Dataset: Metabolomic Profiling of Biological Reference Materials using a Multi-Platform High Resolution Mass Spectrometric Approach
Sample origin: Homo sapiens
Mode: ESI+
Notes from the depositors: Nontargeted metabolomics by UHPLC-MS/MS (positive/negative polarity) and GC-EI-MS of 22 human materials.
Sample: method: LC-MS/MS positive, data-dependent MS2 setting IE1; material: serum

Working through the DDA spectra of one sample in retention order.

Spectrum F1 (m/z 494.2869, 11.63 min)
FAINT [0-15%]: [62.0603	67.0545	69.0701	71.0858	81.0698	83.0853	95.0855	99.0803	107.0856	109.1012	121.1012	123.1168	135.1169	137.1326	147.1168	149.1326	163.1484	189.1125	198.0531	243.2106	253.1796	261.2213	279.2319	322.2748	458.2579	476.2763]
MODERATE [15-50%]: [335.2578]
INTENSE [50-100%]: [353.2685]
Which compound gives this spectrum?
Composition C23H45NO8P+; not identified further. Likely class: Glycerophospholipids.
Fragment ions: m/z 67.0545 C5H7+ | m/z 69.0701 C5H9+ | m/z 71.0858 C5H11+ | m/z 81.0698 C6H9+ | m/z 95.0855 C7H11+ | m/z 99.0803 C6H11O+ | m/z 109.1012 C8H13+ | m/z 135.1169 C10H15+ | m/z 137.1326 C10H17+ | m/z 243.2106 C18H27+ | m/z 261.2213 C18H29O+ | m/z 279.2319 C18H31O2+ | m/z 335.2578 C21H35O3+ loss of C2H10NO5P | m/z 353.2685 C21H37O4+ loss of C2H8NO4P

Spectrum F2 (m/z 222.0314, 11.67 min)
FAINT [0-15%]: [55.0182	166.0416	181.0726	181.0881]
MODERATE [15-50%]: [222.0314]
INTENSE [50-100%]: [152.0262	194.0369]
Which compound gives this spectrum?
C11H9ClNO2+; most likely C11H8ClNO2 as [M+H]+. No structure assigned.
Fragment ions: m/z 55.0182 C3H3O+ loss of C8H6ClNO | m/z 152.0262 C8H7ClN+ loss of C3H2O2 | m/z 166.0416 C9H9ClN+ loss of C2O2 | m/z 194.0369 C10H9ClNO+ loss of CO | m/z 222.0314 C11H9ClNO2+ (precursor)
Possible structures for C11H8ClNO2 [M+H]+ (probability): 4-[(2-chlorophenyl)methylidene]-2-methyl-1,3-oxazol-5-one, CC1=NC(=Cc2ccccc2Cl)C(=O)O1: 0.22 | 4-[(3-chlorophenyl)methylidene]-2-methyl-1,3-oxazol-5-one, CC1=NC(=Cc2cccc(Cl)c2)C(=O)O1: 0.21 | 4-(4-chlorophenyl)-2-methyl-1,3-oxazole-5-carbaldehyde, Cc1nc(-c2ccc(Cl)cc2)c(C=O)o1: 0.11 | 4-[(4-chlorophenyl)methylidene]-2-methyl-1,3-oxazol-5-one, CC1=NC(=Cc2ccc(Cl)cc2)C(=O)O1: 0.04 | none of these: 0.42

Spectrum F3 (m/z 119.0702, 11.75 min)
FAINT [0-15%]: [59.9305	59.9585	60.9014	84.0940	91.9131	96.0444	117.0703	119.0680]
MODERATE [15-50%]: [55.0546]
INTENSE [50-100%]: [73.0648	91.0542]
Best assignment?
C5H11O3+; most likely C5H10O3 as [M+H]+. No structure assigned.
Fragment ions: m/z 55.0546 C4H7+ loss of CH2O2 + H2O | m/z 73.0648 C4H9O+ loss of CH2O2
Possible structures for C5H10O3 [M+H]+ (probability): 2-Hydroxy-3-methylbutyric acid, CC(C)C(O)C(=O)O: 0.36 | CCCC(O)C(=O)O: 0.15 | 2-hydroxy-2-methylbutyric acid, CCC(C)(O)C(=O)O: 0.08 | 3-hydroxy-2,2-dimethylpropanoic acid, CC(C)(CO)C(=O)O: 0.04 | none of these: 0.37

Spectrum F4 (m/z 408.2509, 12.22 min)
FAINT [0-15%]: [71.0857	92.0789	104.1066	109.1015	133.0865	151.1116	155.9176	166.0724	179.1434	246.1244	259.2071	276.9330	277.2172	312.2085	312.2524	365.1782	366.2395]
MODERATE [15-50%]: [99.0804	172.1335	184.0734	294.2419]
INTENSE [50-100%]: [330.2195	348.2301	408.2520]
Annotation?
Composition C21H39KNO4+; not identified further. This ion alone may not settle the call.
Fragment ions: m/z 71.0857 C5H11+ | m/z 99.0804 C6H11O+ | m/z 109.1015 C8H13+ | m/z 151.1116 C10H15O+ | m/z 172.1335 C9H18NO2+ | m/z 179.1434 C12H19O+ | m/z 184.0734 C7H15KNO2+ | m/z 246.1244 C13H21KNO+ loss of C8H18O3 | m/z 294.2419 C18H32NO2+ loss of C3H7KO2 | m/z 312.2085 C19H31KN+ loss of C2H8O4 | m/z 312.2524 C18H34NO3+ loss of C3H5KO | m/z 330.2195 C19H33KNO+ loss of C2H6O3 | m/z 348.2301 C19H35KNO2+ loss of C2H4O2 | m/z 366.2395 C19H37KNO3+ loss of C2H2O | m/z 408.2520 C21H39KNO4+ (precursor)

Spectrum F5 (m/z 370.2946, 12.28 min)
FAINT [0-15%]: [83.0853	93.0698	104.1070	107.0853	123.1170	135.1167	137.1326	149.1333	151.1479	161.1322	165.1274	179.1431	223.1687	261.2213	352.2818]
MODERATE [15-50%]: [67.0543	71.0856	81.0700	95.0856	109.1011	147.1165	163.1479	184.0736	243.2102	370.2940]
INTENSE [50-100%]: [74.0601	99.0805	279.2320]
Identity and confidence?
The ion is best explained as C21H40NO4+.
Fragment ions: m/z 67.0543 C5H7+ | m/z 71.0856 C5H11+ | m/z 74.0601 C3H8NO+ | m/z 81.0700 C6H9+ | m/z 83.0853 C6H11+ | m/z 93.0698 C7H9+ | m/z 95.0856 C7H11+ | m/z 99.0805 C6H11O+ | m/z 104.1070 C5H14NO+ | m/z 107.0853 C8H11+ | m/z 109.1011 C8H13+ | m/z 123.1170 C9H15+ | m/z 135.1167 C10H15+ | m/z 137.1326 C10H17+ | m/z 147.1165 C11H15+ | m/z 149.1333 C11H17+ | m/z 151.1479 C11H19+ | m/z 161.1322 C12H17+ | m/z 163.1479 C12H19+ | m/z 165.1274 C11H17O+ | m/z 179.1431 C12H19O+ loss of C9H21NO3 | m/z 184.0736 C9H12O4+• | m/z 223.1687 C14H23O2+ loss of C7H17NO2 | m/z 243.2102 C18H27+ loss of C3H13NO4 | m/z 261.2213 C18H29O+ loss of C3H11NO3 | m/z 279.2320 C18H31O2+ loss of C3H9NO2 | m/z 370.2940 C21H40NO4+ (precursor)

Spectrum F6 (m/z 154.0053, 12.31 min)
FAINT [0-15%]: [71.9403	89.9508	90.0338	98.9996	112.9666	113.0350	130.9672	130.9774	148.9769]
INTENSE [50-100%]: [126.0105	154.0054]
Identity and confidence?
Composition C7H5ClNO+; not identified further.
Fragment ions: m/z 90.0338 C6H4N+ loss of CHClO | m/z 98.9996 C5H4Cl+ loss of C2HNO | m/z 112.9666 C4ClNO+• | m/z 126.0105 C6H5ClN+ loss of CO | m/z 154.0054 C7H5ClNO+ (precursor)
Possible structures for C7H6ClNO2 [M+H-H2O]+ (probability): 2-amino-5-chlorobenzoic acid, Nc1ccc(Cl)cc1C(=O)O: 0.13 | 2-Amino-4-chlorobenzoic acid, Nc1cc(Cl)ccc1C(=O)O: 0.05 | 2-Amino-3-chlorobenzoic acid, Nc1c(Cl)cccc1C(=O)O: 0.03 | none of these: 0.79

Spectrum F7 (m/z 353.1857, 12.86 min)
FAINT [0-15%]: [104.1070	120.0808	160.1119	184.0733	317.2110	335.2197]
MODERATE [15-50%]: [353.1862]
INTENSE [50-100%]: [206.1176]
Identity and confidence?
C21H25N2O3+; most likely C21H24N2O3 as [M+H]+. No structure assigned.
Fragment ions: m/z 160.1119 C11H14N+ loss of C10H11NO3 | m/z 206.1176 C12H16NO2+ loss of C9H9NO | m/z 353.1862 C21H25N2O3+ (precursor)
Possible structures for C21H24N2O3 [M+H]+ (probability): NC(Cc1ccccc1)C(=O)N1CCC(C(=O)O)(c2ccccc2)CC1 (in silico): 0.14 | CC1(C)NC(Cc2ccccc2)C(=O)N1C(Cc1ccccc1)C(=O)O: 0.04 | none of these: 0.82

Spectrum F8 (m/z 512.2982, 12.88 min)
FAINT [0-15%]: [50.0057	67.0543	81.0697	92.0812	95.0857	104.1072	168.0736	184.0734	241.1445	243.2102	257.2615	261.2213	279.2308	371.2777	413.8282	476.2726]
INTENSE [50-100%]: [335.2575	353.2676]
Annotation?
Composition C23H47NO9P+; not identified further. Likely class: Glycerophospholipids.
Fragment ions: m/z 67.0543 C5H7+ | m/z 81.0697 C6H9+ | m/z 95.0857 C7H11+ | m/z 104.1072 C5H14NO+ | m/z 184.0734 C5H15NO4P+ | m/z 243.2102 C18H27+ | m/z 261.2213 C18H29O+ | m/z 279.2308 C18H31O2+ | m/z 335.2575 C21H35O3+ loss of C2H12NO6P | m/z 353.2676 C21H37O4+ loss of C2H10NO5P | m/z 371.2777 C21H39O5+ loss of C2H8NO4P

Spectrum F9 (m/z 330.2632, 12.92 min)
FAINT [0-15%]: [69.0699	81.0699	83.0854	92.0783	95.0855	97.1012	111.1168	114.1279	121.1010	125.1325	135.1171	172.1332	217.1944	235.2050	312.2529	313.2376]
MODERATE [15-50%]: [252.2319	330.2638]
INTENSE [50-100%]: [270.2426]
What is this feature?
C18H36NO4+; most likely C18H35NO4 as [M+H]+. No structure assigned.
Fragment ions: m/z 69.0699 C5H9+ | m/z 83.0854 C6H11+ | m/z 97.1012 C7H13+ | m/z 114.1279 C7H16N+ | m/z 172.1332 C9H18NO2+ loss of C9H18O2 | m/z 217.1944 C16H25+ loss of C2H11NO4 | m/z 252.2319 C16H30NO+ loss of C2H6O3 | m/z 270.2426 C16H32NO2+ loss of C2H4O2 | m/z 330.2638 C18H36NO4+ (precursor)

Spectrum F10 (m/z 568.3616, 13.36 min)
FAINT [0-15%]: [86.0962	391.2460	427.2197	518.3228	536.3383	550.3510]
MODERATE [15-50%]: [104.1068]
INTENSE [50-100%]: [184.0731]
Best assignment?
C27H55NO9P+; most likely C27H54NO9P as [M+H]+. No structure assigned. Likely class: Glycerophospholipids.
Fragment ions: m/z 86.0962 C5H12N+ | m/z 104.1068 C5H14NO+ | m/z 184.0731 C5H15NO4P+ | m/z 518.3228 C26H49NO7P+ loss of CH6O2
Possible structures for C27H54NO9P [M+H]+ (probability): COC(=O)CCCCCCCCCCCCCCCCC(=O)OCC(O)COP(=O)([O-])OCC[N+](C)(C)C (in silico): 0.14 | none of these: 0.86

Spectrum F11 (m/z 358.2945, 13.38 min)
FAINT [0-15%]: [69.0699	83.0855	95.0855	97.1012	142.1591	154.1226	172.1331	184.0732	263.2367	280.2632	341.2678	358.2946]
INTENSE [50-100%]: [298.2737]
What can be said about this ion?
Composition C20H40NO4+; not identified further.
Fragment ions: m/z 97.1012 C7H13+ | m/z 142.1591 C9H20N+ | m/z 172.1331 C9H18NO2+ loss of C11H22O2 | m/z 280.2632 C18H34NO+ loss of C2H6O3 | m/z 298.2737 C18H36NO2+ loss of C2H4O2 | m/z 358.2946 C20H40NO4+ (precursor)

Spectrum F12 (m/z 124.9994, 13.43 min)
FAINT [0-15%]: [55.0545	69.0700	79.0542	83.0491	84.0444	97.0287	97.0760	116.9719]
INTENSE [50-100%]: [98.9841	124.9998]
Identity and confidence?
Composition C2H6O4P+; not identified further. May be an in-source fragment.
Fragment ions: m/z 98.9841 H4O4P+ loss of C2H2 | m/z 124.9998 C2H6O4P+ (precursor)

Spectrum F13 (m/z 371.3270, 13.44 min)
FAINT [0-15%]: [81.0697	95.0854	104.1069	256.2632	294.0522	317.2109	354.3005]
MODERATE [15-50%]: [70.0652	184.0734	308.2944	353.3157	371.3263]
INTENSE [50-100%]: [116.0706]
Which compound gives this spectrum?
Composition C21H43N2O3+; not identified further. Likely class: Carboxylic acids and derivatives.
Fragment ions: m/z 70.0652 C4H8N+ | m/z 116.0706 C5H10NO2+ | m/z 256.2632 C16H34NO+ loss of C5H9NO2 | m/z 308.2944 C20H38NO+ loss of CH5NO2 | m/z 353.3157 C21H41N2O2+ loss of H2O | m/z 354.3005 C21H40NO3+ loss of NH3 | m/z 371.3263 C21H43N2O3+ (precursor)

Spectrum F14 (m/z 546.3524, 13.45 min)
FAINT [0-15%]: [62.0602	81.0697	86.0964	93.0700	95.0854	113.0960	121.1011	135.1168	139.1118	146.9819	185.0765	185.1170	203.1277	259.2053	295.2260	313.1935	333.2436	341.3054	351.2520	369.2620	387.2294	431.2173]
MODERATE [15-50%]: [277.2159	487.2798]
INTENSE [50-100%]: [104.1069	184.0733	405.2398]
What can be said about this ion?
Composition C26H54NNaO7P+; not identified further. Likely class: Glycerophospholipids.
Fragment ions: m/z 86.0964 C5H12N+ | m/z 104.1069 C5H14NO+ | m/z 121.1011 C9H13+ | m/z 139.1118 C9H15O+ | m/z 146.9819 C2H5NaO4P+ | m/z 203.1277 C10H19O4+ | m/z 277.2159 C18H29O2+ | m/z 295.2260 C18H31O3+ | m/z 405.2398 C20H38O6P+ loss of C6H16NNaO | m/z 487.2798 C23H45NaO7P+ loss of C3H9N

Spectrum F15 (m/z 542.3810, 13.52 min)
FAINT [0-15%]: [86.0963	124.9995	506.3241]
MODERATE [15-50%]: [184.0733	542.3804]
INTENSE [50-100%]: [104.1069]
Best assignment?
Composition C26H57NO8P+; not identified further. Likely class: Glycerophospholipids.
Fragment ions: m/z 86.0963 C5H12N+ | m/z 104.1069 C5H14NO+ | m/z 184.0733 C5H15NO4P+ | m/z 542.3804 C26H57NO8P+ (precursor)

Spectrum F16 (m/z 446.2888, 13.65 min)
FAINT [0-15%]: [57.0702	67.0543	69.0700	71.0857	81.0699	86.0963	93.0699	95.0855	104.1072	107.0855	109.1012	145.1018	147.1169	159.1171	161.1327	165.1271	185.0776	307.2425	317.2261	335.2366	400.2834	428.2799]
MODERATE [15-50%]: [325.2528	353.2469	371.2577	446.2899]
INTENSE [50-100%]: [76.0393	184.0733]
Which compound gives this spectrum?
Precursor ion composition C26H40NO5+; no structure assigned.
Fragment ions: m/z 76.0393 C2H6NO2+ | m/z 86.0963 C5H12N+ | m/z 95.0855 C7H11+ | m/z 104.1072 C5H14NO+ | m/z 147.1169 C11H15+ | m/z 159.1171 C12H15+ | m/z 184.0733 C9H12O4+• | m/z 325.2528 C23H33O+ loss of C3H7NO4 | m/z 335.2366 C24H31O+ loss of C2H9NO4 | m/z 353.2469 C24H33O2+ loss of C2H7NO3 | m/z 371.2577 C24H35O3+ loss of C2H5NO2 | m/z 428.2799 C26H38NO4+ loss of H2O | m/z 446.2899 C26H40NO5+ (precursor)

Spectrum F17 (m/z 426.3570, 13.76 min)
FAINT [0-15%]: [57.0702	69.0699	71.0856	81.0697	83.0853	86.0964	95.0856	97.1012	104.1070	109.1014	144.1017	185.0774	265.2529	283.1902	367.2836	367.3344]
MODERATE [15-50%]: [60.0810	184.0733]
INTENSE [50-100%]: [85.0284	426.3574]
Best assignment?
CAR 18:1, C25H47NO4, [M+H]+; acylcarnitine by its class-specific fragments.
Fragment ions: m/z 60.0810 C3H10N+ | m/z 85.0284 C4H5O2+ | m/z 104.1070 C5H14NO+ | m/z 184.0733 C9H12O4+• | m/z 367.2836 C22H39O4+ loss of C3H9N | m/z 426.3574 C25H48NO4+ (precursor)

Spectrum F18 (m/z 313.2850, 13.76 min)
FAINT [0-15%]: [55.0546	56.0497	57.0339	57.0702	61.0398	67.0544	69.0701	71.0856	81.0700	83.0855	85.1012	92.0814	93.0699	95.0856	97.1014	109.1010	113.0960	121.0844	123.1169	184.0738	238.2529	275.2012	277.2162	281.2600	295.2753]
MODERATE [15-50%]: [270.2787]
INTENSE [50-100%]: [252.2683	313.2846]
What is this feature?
Formula C18H36N2O2 ([M+H]+), rings plus double bonds: 2. No structure assigned.
Fragment ions: m/z 55.0546 C4H7+ | m/z 56.0497 C3H6N+ | m/z 57.0339 C3H5O+ | m/z 57.0702 C4H9+ | m/z 67.0544 C5H7+ | m/z 69.0701 C5H9+ | m/z 71.0856 C5H11+ | m/z 81.0700 C6H9+ | m/z 83.0855 C6H11+ | m/z 85.1012 C6H13+ | m/z 93.0699 C7H9+ | m/z 95.0856 C7H11+ | m/z 97.1014 C7H13+ | m/z 109.1010 C8H13+ | m/z 113.0960 C7H13O+ | m/z 123.1169 C9H15+ loss of C9H22N2O2 | m/z 238.2529 C16H32N+ loss of C2H5NO2 | m/z 252.2683 C17H34N+ loss of CH3NO2 | m/z 270.2787 C17H36NO+ loss of HNCO | m/z 295.2753 C18H35N2O+ loss of H2O | m/z 313.2846 C18H37N2O2+ (precursor)

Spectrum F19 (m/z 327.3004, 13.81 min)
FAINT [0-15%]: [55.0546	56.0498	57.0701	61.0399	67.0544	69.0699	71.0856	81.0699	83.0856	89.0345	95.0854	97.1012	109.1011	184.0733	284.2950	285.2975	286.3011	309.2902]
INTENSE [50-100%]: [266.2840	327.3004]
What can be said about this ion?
Composition C19H39N2O2+; not identified further.
Fragment ions: m/z 56.0498 C3H6N+ | m/z 81.0699 C6H9+ | m/z 89.0345 C2H5N2O2+ | m/z 95.0854 C7H11+ | m/z 97.1012 C7H13+ | m/z 109.1011 C8H13+ | m/z 266.2840 C18H36N+ loss of CH3NO2 | m/z 284.2950 C18H38NO+ loss of HNCO | m/z 309.2902 C19H37N2O+ loss of H2O | m/z 327.3004 C19H39N2O2+ (precursor)

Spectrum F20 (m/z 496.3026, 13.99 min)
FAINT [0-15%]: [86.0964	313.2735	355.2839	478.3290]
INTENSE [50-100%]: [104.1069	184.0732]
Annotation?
[M+H]+ of PC 15:0, C23H46NO8P.
Fragment ions: m/z 86.0964 C5H12N+ | m/z 104.1069 C5H14NO+ | m/z 184.0732 C5H15NO4P+

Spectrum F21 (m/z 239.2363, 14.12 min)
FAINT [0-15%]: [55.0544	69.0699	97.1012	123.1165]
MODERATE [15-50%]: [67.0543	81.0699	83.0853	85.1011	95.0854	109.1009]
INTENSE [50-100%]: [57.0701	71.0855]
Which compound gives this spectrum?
Composition C16H31O+; not identified further. Likely class: Fatty Acyls.
Fragment ions: m/z 55.0544 C4H7+ loss of C12H24O | m/z 57.0701 C4H9+ loss of C12H22O | m/z 67.0543 C5H7+ loss of C11H24O | m/z 69.0699 C5H9+ loss of C11H22O | m/z 71.0855 C5H11+ loss of C11H20O | m/z 81.0699 C6H9+ loss of C10H22O | m/z 83.0853 C6H11+ loss of C10H20O | m/z 85.1011 C6H13+ loss of C10H18O | m/z 95.0854 C7H11+ loss of C9H20O | m/z 97.1012 C7H13+ loss of C9H18O | m/z 109.1009 C8H13+ loss of C8H18O | m/z 123.1165 C9H15+ loss of C7H16O

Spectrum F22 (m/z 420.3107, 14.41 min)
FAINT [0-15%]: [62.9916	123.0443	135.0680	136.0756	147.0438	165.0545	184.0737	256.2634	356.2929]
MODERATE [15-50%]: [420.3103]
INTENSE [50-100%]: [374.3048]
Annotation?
C25H42NO4+; most likely C25H41NO4 as [M+H]+. No structure assigned. Likely class: Carboxylic acids and derivatives.
Fragment ions: m/z 165.0545 C9H9O3+ | m/z 184.0737 C9H12O4+• | m/z 256.2634 C16H34NO+ loss of C9H8O3 | m/z 374.3048 C24H40NO2+ loss of CH2O2 | m/z 420.3103 C25H42NO4+ (precursor)
